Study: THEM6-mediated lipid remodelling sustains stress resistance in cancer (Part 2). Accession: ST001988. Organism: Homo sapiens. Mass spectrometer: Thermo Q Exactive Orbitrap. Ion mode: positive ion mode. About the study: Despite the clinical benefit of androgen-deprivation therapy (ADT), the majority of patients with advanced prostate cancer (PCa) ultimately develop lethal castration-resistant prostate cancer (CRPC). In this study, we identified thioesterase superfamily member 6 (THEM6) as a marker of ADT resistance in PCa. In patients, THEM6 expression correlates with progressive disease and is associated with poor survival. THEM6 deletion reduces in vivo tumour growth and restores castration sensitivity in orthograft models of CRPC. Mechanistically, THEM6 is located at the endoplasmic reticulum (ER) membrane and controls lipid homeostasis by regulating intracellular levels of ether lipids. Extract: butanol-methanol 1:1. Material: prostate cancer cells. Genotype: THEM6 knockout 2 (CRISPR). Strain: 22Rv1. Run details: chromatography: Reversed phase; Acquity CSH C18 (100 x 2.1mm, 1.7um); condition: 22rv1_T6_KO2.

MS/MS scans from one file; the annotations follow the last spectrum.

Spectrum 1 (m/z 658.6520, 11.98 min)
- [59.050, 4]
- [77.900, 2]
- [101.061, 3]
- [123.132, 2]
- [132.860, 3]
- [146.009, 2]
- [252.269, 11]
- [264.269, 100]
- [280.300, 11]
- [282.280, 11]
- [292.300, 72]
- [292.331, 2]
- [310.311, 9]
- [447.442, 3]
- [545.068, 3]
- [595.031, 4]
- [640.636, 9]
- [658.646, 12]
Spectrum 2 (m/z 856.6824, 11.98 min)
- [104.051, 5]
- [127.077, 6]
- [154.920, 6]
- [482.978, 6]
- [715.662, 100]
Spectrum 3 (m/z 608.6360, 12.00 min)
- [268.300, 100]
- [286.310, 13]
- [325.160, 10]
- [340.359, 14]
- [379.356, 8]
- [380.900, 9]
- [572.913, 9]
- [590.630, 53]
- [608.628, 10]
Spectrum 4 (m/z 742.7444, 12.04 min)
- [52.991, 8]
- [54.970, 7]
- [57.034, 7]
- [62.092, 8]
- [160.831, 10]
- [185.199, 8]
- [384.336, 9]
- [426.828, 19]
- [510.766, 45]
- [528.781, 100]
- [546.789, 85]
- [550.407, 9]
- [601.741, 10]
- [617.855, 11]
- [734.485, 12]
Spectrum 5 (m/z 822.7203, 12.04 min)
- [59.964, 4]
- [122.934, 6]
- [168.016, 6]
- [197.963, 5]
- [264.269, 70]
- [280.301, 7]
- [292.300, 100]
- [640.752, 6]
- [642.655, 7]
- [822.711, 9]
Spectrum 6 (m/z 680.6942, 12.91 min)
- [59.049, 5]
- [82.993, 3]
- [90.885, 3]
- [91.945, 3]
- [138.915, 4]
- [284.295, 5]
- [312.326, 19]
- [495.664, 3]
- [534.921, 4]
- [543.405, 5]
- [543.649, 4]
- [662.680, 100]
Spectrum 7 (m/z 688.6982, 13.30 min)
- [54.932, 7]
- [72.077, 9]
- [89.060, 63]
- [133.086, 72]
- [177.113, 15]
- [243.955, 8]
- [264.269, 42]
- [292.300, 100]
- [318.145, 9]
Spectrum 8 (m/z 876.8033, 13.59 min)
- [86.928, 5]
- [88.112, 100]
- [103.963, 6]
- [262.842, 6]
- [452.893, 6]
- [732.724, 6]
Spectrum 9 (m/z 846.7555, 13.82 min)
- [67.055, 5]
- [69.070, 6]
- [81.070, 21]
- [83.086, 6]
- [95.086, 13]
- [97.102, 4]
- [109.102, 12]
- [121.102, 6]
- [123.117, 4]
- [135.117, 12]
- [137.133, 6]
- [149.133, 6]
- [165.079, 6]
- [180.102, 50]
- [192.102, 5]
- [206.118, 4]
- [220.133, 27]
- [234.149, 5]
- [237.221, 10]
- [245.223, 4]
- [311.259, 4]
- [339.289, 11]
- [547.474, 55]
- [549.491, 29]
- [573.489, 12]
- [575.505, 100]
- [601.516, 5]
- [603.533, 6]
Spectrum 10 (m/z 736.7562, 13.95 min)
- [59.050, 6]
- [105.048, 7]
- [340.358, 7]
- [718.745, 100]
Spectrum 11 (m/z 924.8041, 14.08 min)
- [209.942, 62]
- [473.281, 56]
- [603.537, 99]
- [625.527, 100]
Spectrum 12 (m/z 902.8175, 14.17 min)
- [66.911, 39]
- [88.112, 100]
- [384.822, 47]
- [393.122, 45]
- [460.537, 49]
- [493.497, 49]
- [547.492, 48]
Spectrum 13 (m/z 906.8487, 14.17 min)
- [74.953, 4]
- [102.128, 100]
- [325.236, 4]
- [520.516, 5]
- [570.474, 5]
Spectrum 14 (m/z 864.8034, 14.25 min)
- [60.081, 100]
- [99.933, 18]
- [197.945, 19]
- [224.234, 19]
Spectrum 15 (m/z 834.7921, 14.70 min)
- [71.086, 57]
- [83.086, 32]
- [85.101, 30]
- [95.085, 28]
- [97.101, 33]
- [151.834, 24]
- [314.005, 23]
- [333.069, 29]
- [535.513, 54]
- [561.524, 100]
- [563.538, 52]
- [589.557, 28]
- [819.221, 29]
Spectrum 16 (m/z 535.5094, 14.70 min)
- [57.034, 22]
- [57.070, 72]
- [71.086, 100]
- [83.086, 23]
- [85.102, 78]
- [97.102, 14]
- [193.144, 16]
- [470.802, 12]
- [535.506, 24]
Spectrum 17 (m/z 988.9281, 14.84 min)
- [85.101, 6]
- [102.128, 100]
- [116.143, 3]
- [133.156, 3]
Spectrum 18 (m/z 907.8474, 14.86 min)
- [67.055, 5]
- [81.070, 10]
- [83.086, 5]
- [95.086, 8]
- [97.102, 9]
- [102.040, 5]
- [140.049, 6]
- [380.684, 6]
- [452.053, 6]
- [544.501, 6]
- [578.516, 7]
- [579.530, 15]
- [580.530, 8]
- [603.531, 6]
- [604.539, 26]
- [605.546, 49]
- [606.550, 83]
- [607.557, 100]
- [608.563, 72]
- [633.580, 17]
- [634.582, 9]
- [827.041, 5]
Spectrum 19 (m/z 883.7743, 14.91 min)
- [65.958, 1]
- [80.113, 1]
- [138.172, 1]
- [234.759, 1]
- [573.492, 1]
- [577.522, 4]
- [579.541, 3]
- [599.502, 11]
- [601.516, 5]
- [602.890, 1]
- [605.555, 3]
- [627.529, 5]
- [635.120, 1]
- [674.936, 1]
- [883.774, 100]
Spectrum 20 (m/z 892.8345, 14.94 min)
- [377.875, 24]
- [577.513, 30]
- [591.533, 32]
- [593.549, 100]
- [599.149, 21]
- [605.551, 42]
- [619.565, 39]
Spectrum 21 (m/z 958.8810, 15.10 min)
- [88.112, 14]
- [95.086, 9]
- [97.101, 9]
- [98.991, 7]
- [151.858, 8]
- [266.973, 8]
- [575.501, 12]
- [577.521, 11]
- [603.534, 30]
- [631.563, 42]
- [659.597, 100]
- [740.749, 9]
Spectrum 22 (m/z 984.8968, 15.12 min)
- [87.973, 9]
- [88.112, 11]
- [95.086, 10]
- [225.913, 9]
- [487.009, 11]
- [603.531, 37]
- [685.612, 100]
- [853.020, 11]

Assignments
1 (658.6520): Composition C44H84NO2+; not identified further. Class: Sphingolipids.
Fragment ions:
- 252.269 = C17H34N+
- 264.269 = C18H34N+
- 280.300 = C19H38N+
- 282.280 = C18H36NO+
- 292.300 = C20H38N+
- 310.311 = C20H40NO+
- 658.646 = C44H84NO2+ precursor
2 (856.6824): Lipid: PE 44:2 (C49H94NO8P, [M+H]+).
Fragment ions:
- 715.662 = C47H87O4+
3 (608.6360): Ion C40H82NO2+, likely [M+H]+ of C40H81NO2; structure open. Class: Fatty Acyls.
Structure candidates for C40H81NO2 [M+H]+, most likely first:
- N-[(2S,3R)-3-hydroxyoctadecan-2-yl]docosanamide, CCCCCCCCCCCCCCCCCCCCCC(=O)NC(C)C(O)CCCCCCCCCCCCCCC, p=30%
- CCCCCCCCCCCCCCCCCCCCCC(=O)NC(CO)CCCCCCCCCCCCCCCC (in silico), p=5%
- something else, p=65%
Fragment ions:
- 268.300 = C18H38N+
- 286.310 = C18H40NO+
- 340.359 = C22H46NO+
- 608.628 = C40H82NO2+ precursor
4 (742.7444): Unassigned.
5 (822.7203): Ion C50H96NO7+, likely [M+H-H2O]+ of C50H97NO8; structure open.
Fragment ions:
- 264.269 = C18H34N+
- 280.301 = C19H38N+
- 292.300 = C20H38N+
- 642.655 = C44H84NO+
- 822.711 = C50H96NO7+ precursor
6 (680.6942): Ion C44H90NO3+, likely [M+H]+ of C44H89NO3; structure open. Class: Sphingolipids. Estimated probability 0.97.
Fragment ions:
- 59.049 = C3H7O+
- 284.295 = C18H38NO+
- 312.326 = C20H42NO+
- 662.680 = C44H88NO2+ (loss of H2O)
7 (688.6982): Fragments are those of a ceramide. Mass fits Cer 46:1;O2, C46H91NO3, as [M+H-H2O]+.
Fragment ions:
- 264.269 = C18H34N+
- 292.300 = C20H38N+
8 (876.8033): Composition C55H106NO6+; not identified further.
Fragment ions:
- 732.724 = C48H94NO3+
9 (846.7555): Composition C53H100NO6+; not identified further. Class: Glycerolipids.
Fragment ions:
- 67.055 = C5H7+
- 69.070 = C5H9+
- 81.070 = C6H9+
- 83.086 = C6H11+
- 95.086 = C7H11+
- 97.102 = C7H13+
- 109.102 = C8H13+
- 121.102 = C9H13+
- 123.117 = C9H15+
- 135.117 = C10H15+
- 137.133 = C10H17+
- 149.133 = C11H17+
- 180.102 = C10H14NO2+
- 192.102 = C11H14NO2+
- 220.133 = C13H18NO2+
- 234.149 = C14H20NO2+
- 237.221 = C16H29O+
- 311.259 = C19H35O3+
- 339.289 = C21H39O3+
- 547.474 = C35H63O4+
- 573.489 = C37H65O4+
- 575.505 = C37H67O4+
- 603.533 = C39H71O4+
10 (736.7562): Ion C48H98NO3+, likely [M+H]+ of C48H97NO3; structure open. Class: Sphingolipids.
Fragment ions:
- 59.050 = C3H7O+
- 340.358 = C22H46NO+
- 718.745 = C48H96NO2+ (loss of H2O)
11 (924.8041): Composition C59H106NO6+; not identified further. Class: Glycerolipids. Estimated probability 0.97.
Fragment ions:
- 603.537 = C39H71O4+
12 (902.8175): Composition C57H108NO6+; not identified further. Class: Glycerolipids. Estimated probability 1.00.
Fragment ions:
- 493.497 = C33H65O2+
- 547.492 = C32H67O6+
13 (906.8487): Composition C57H112NO6+; not identified further.
Fragment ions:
- 570.474 = C33H64NO6+
14 (864.8034): Composition C54H106NO6+; not identified further. Estimated probability 0.97.
15 (834.7921): Tentative composition C53H104NO5+.
Fragment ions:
- 71.086 = C5H11+
- 83.086 = C6H11+
- 85.101 = C6H13+
- 95.085 = C7H11+
- 97.101 = C7H13+
- 561.524 = C37H69O3+
- 563.538 = C37H71O3+
- 589.557 = C39H73O3+
16 (535.5094): Precursor ion composition C35H67O3+; no structure assigned. May be an in-source fragment of 15.
Fragment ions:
- 57.034 = C3H5O+
- 57.070 = C4H9+
- 71.086 = C5H11+
- 83.086 = C6H11+
- 85.102 = C6H13+
- 97.102 = C7H13+
- 535.506 = C35H67O3+ precursor
17 (988.9281): Composition C63H122NO6+; not identified further. Class: Glycerolipids.
Fragment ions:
- 85.101 = C6H13+
18 (907.8474): Ion C56H111N2O6+; neutral C56H107NO6, RDBE 4; structure open.
Fragment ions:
- 67.055 = C5H7+
- 81.070 = C6H9+
- 83.086 = C6H11+
- 95.086 = C7H11+
- 97.102 = C7H13+
- 140.049 = C10H6N+
- 578.516 = C36H68NO4+
- 580.530 = C36H70NO4+
- 603.531 = C34H71N2O6+
- 605.546 = C34H73N2O6+
- 608.563 = C38H74NO4+
19 (883.7743): Tentative composition C55H104NaO6+.
Fragment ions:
- 577.522 = C37H69O4+
- 599.502 = C37H68NaO4+
- 601.516 = C37H70NaO4+
- 883.774 = C55H104NaO6+ precursor
20 (892.8345): triacylglycerol; TG 53:1; C56H106O6; [M+NH4]+.
Fragment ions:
- 593.549 = C38H73O4+
- 605.551 = C39H73O4+
- 619.565 = C40H75O4+
21 (958.8810): Composition C61H116NO6+; not identified further. Class: Glycerolipids. Estimated probability 1.00.
Fragment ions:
- 95.086 = C7H11+
- 97.101 = C7H13+
- 577.521 = C37H69O4+
- 603.534 = C39H71O4+
- 659.597 = C43H79O4+
- 740.749 = C47H98NO4+
22 (984.8968): The ion is best explained as C63H118NO6+.
Fragment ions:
- 88.112 = C5H14N+
- 95.086 = C7H11+
- 685.612 = C45H81O4+
